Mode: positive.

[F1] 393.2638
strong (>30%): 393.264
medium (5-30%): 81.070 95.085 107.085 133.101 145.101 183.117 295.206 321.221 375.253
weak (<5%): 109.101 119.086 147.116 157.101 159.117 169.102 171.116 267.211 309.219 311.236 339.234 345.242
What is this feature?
Tentative composition C23H37O5+. RT = 185 s.
Assigned peaks: 81.070 C6H9+ | 95.085 C7H11+ | 107.085 C8H11+ | 109.101 C8H13+ | 119.086 C9H11+ | 133.101 C10H13+ | 145.101 C11H13+ | 147.116 C11H15+ | 157.101 C12H13+ | 159.117 C12H15+ | 169.102 C13H13+ | 171.116 C13H15+ | 183.117 C14H15+ | 267.211 C20H27+ (C3H10O5 lost) | 295.206 C21H27O+ (C2H10O4 lost) | 311.236 C22H31O+ (CH6O4 lost) | 321.221 C23H29O+ (H8O4 lost) | 345.242 C22H33O3+ (CH4O2 lost) | 375.253 C23H35O4+ (H2O lost) | 393.264 precursor

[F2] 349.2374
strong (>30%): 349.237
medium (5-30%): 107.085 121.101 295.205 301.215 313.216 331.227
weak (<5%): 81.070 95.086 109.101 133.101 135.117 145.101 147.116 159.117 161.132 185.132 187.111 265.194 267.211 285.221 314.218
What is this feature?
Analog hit: aphidicolin | CC1(CO)C(O)CCC2(C)C1CCC1CC3CC12CCC3(O)CO | [M+H-H2O]+ | delta +27.9949 | +CO. That gives C21H33O4+. Treat the relationship as a lead only. RT = 208 s.
Assigned peaks: 81.070 C6H9+ | 95.086 C7H11+ | 107.085 C8H11+ | 109.101 C8H13+ | 121.101 C9H13+ | 133.101 C10H13+ | 135.117 C10H15+ | 145.101 C11H13+ | 147.116 C11H15+ | 159.117 C12H15+ (C9H18O4 lost) | 161.132 C12H17+ (C9H16O4 lost) | 185.132 C14H17+ (C7H16O4 lost) | 187.111 C13H15O+ (C8H18O3 lost) | 267.211 C20H27+ (CH6O4 lost) | 285.221 C20H29O+ (CH2O2 + H2O lost) | 295.205 C21H27O+ (3 H2O lost) | 301.215 C20H29O2+ (CH4O2 lost) | 313.216 C21H29O2+ (2 H2O lost) | 331.227 C21H31O3+ (H2O lost) | 349.237 precursor

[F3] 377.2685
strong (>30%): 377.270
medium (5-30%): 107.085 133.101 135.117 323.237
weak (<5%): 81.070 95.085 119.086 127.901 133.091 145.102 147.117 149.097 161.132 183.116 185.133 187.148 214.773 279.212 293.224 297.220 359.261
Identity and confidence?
The ion is C23H37O4+. Likely class: Steroids and steroid derivatives. RT = 212 s.
Possible structures for C23H36O4 [M+H]+ (probability): CC(=O)C1(C)CCC2C3CC(C)(O)C4(O)CC(=O)CCC4(C)C3CCC21C: 0.11 | CC(=O)C1(O)CCC2(C)C(CCC3C2CCC2(C)C3CCC23OCCO3)C1: 0.07 | CC1(C2CCC3C4CCC5CC(O)CCC5(C)C4C(=O)CC32C)OCCO1: 0.07 | CC(=O)C1CCC2C3CC=C4CC(C(O)CO)CCC4(C)C3C(O)CC12C: 0.04 | other: 0.71
Assigned peaks: 81.070 C6H9+ | 95.085 C7H11+ | 107.085 C8H11+ | 119.086 C9H11+ | 133.101 C10H13+ | 135.117 C10H15+ | 145.102 C11H13+ | 147.117 C11H15+ | 161.132 C12H17+ | 183.116 C14H15+ (C9H22O4 lost) | 185.133 C14H17+ (C9H20O4 lost) | 187.148 C14H19+ (C9H18O4 lost) | 323.237 C23H31O+ (3 H2O lost) | 377.270 precursor

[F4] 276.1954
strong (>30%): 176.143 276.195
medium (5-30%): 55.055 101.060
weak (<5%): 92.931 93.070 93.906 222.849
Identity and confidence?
The ion is C17H26NO2+. RT = 213 s.
Assigned peaks: 55.055 C4H7+ | 93.070 C7H9+ (C10H17NO2 lost) | 101.060 C5H9O2+ (C12H17N lost) | 176.143 C12H18N+ (C5H8O2 lost) | 276.195 precursor

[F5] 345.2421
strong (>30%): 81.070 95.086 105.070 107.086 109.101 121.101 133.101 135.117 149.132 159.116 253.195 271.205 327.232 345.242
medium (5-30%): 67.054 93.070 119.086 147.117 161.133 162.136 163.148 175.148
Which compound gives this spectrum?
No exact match. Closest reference: ChenoDeoxyCholic acid, CC(CCC(=O)O)C1CCC2C3C(O)CC4CC(O)CCC4(C)C3CCC12C ([M+H-H2O]+ 375.2894), shifted by -30.0470 (-C2H6). That gives C22H33O3+. Treat the relationship as a lead only. RT = 281 s.
Assigned peaks: 67.054 C5H7+ | 81.070 C6H9+ | 93.070 C7H9+ | 95.086 C7H11+ | 105.070 C8H9+ | 107.086 C8H11+ | 109.101 C8H13+ | 119.086 C9H11+ | 121.101 C9H13+ | 133.101 C10H13+ | 135.117 C10H15+ | 147.117 C11H15+ (C11H18O3 lost) | 149.132 C11H17+ (C11H16O3 lost) | 159.116 C12H15+ (C10H18O3 lost) | 161.133 C12H17+ (C10H16O3 lost) | 163.148 C12H19+ (C10H14O3 lost) | 175.148 C13H19+ (C9H14O3 lost) | 327.232 C22H31O2+ (H2O lost) | 345.242 precursor

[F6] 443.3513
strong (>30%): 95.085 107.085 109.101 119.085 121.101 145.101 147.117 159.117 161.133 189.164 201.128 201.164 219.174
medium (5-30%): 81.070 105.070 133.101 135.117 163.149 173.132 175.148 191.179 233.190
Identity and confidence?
The ion is C29H47O3+. RT = 302 s.
Possible structures for C29H46O3 [M+H]+ (probability): CC1(C)CCC2C(=O)CC3(C)C(=CCC4C5(C)CCC(O)C(C)(CO)C5CCC43C)C2C1 (in silico): 0.05 | 2alpha,3beta,23-trihydroxy-12,17-dien-28-norursane, CC1CCC2=C(C3=CCC4C5(C)CC(O)C(O)C(C)(CO)C5CCC4(C)C3(C)CC2)C1C: 0.05 | other: 0.90
Assigned peaks: 81.070 C6H9+ | 95.085 C7H11+ | 105.070 C8H9+ | 107.085 C8H11+ | 109.101 C8H13+ | 119.085 C9H11+ | 121.101 C9H13+ | 133.101 C10H13+ | 135.117 C10H15+ | 145.101 C11H13+ | 147.117 C11H15+ | 159.117 C12H15+ | 161.133 C12H17+ | 163.149 C12H19+ | 173.132 C13H17+ | 175.148 C13H19+ | 189.164 C14H21+ | 191.179 C14H23+ | 201.128 C14H17O+ | 201.164 C15H21+ | 219.174 C15H23O+ | 233.190 C16H25O+

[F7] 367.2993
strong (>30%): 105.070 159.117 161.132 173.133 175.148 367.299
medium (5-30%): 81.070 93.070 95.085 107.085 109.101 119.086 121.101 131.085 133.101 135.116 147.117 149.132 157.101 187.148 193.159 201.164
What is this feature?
The ion is C26H39O+. RT = 327 s.
Assigned peaks: 81.070 C6H9+ | 93.070 C7H9+ | 95.085 C7H11+ | 105.070 C8H9+ | 107.085 C8H11+ | 109.101 C8H13+ | 119.086 C9H11+ | 121.101 C9H13+ | 131.085 C10H11+ | 133.101 C10H13+ | 135.116 C10H15+ | 147.117 C11H15+ | 149.132 C11H17+ | 157.101 C12H13+ | 159.117 C12H15+ | 161.132 C12H17+ | 173.133 C13H17+ (C13H22O lost) | 175.148 C13H19+ (C13H20O lost) | 187.148 C14H19+ (C12H20O lost) | 193.159 C13H21O+ (C13H18 lost) | 201.164 C15H21+ (C11H18O lost) | 367.299 precursor

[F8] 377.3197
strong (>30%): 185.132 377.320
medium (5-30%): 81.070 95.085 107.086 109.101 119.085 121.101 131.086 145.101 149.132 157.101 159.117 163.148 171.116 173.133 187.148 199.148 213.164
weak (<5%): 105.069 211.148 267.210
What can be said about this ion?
Tentative composition C28H41+. RT = 348 s.
Assigned peaks: 81.070 C6H9+ | 95.085 C7H11+ | 105.069 C8H9+ | 107.086 C8H11+ | 109.101 C8H13+ | 119.085 C9H11+ | 121.101 C9H13+ | 131.086 C10H11+ | 145.101 C11H13+ | 149.132 C11H17+ | 157.101 C12H13+ | 159.117 C12H15+ | 163.148 C12H19+ | 171.116 C13H15+ | 173.133 C13H17+ | 185.132 C14H17+ (C14H24 lost) | 187.148 C14H19+ (C14H22 lost) | 199.148 C15H19+ (C13H22 lost) | 211.148 C16H19+ (C12H22 lost) | 213.164 C16H21+ (C12H20 lost) | 267.210 C20H27+ (C8H14 lost) | 377.320 precursor

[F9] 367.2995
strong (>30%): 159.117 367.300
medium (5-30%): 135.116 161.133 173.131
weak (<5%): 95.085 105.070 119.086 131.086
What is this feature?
Tentative composition C26H39O+. RT = 384 s.
Assigned peaks: 95.085 C7H11+ | 105.070 C8H9+ | 119.086 C9H11+ | 131.086 C10H11+ | 135.116 C10H15+ | 159.117 C12H15+ | 161.133 C12H17+ | 367.300 precursor

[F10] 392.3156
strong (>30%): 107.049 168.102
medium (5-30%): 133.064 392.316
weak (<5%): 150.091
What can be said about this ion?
C24H42NO3+; most likely C24H41NO3 as [M+H]+. No structure assigned. RT = 418 s.
Possible structures for C24H41NO3 [M+H]+ (probability): CCCCCCCCCCCCCCC(=O)NC(CO)Cc1ccc(O)cc1 (in silico): 0.16 | other: 0.84
Assigned peaks: 107.049 C7H7O+ | 133.064 C9H9O+ | 150.091 C9H12NO+ | 168.102 C9H14NO2+ | 392.316 precursor

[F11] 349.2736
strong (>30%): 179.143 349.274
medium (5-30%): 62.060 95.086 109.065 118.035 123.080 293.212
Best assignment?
C22H37O3+; most likely C22H36O3 as [M+H]+. No structure assigned. RT = 419 s.
Possible structures for C22H36O3 [M+H]+ (probability): 12,15-Epoxy-13,14-dimethyleicosa-10,12,14-trienoic acid, CCCCCc1oc(C=CCCCCCCCCC(=O)O)c(C)c1C: 0.50 | 10-(4-octylfuran-3-yl)dec-8-enoic acid, CCCCCCCCc1cocc1CC=CCCCCCCC(=O)O: 0.04 | other: 0.46
Assigned peaks: 95.086 C7H11+ | 109.065 C7H9O+ | 123.080 C8H11O+ | 179.143 C12H19O+ (C10H18O2 lost) | 349.274 precursor

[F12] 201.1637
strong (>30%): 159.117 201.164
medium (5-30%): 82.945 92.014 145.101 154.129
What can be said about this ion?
The ion is C15H21+. RT = 482 s.
Assigned peaks: 145.101 C11H13+ (C4H8 lost) | 159.117 C12H15+ (C3H6 lost) | 201.164 precursor

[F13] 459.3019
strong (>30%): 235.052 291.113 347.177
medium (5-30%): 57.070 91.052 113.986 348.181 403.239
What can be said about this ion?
C28H44O3P+; most likely C28H43O3P as [M+H]+. No structure assigned. Likely class: Benzene and substituted derivatives. RT = 546 s.
Possible structures for C28H43O3P [M+H]+ (probability): bis(2,4-ditert-butylphenyl) hydrogen phosphite, CC(C)(C)c1ccc(OP(O)Oc2ccc(C(C)(C)C)cc2C(C)(C)C)c(C(C)(C)C)c1: 0.49 | bis(3,5-ditert-butylphenyl) hydrogen phosphite, CC(C)(C)c1cc(OP(O)Oc2cc(C(C)(C)C)cc(C(C)(C)C)c2)cc(C(C)(C)C)c1: 0.03 | bis(3,4-ditert-butylphenyl) hydrogen phosphite, CC(C)(C)c1ccc(OP(O)Oc2ccc(C(C)(C)C)c(C(C)(C)C)c2)cc1C(C)(C)C: 0.03 | other: 0.45
Assigned peaks: 57.070 C4H9+ | 235.052 C12H12O3P+ | 291.113 C16H20O3P+ (C12H24 lost) | 347.177 C20H28O3P+ (C8H16 lost) | 403.239 C24H36O3P+ (C4H8 lost)

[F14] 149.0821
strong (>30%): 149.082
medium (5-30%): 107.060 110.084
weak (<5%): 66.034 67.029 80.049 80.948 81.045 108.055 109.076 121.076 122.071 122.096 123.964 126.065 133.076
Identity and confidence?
The ion is C7H9N4+. RT = 708 s.
Assigned peaks: 66.034 C4H4N+ (C3H5N3 lost) | 67.029 C3H3N2+ (C4H6N2 lost) | 80.049 C5H6N+ (C2H3N3 lost) | 81.045 C4H5N2+ (C3H4N2 lost) | 107.060 C6H7N2+ (CH2N2 lost) | 108.055 C5H6N3+ (C2H3N lost) | 109.076 C6H9N2+ (CN2 lost) | 122.071 C6H8N3+ (HCN lost) | 149.082 precursor

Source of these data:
Sample origin: Rattus
Instrument: Q Exactive
Preparation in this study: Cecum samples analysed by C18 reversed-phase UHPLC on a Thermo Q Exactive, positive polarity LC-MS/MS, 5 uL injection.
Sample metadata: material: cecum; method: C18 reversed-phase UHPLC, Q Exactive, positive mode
Project: SEED - Rat Cecum
Accession: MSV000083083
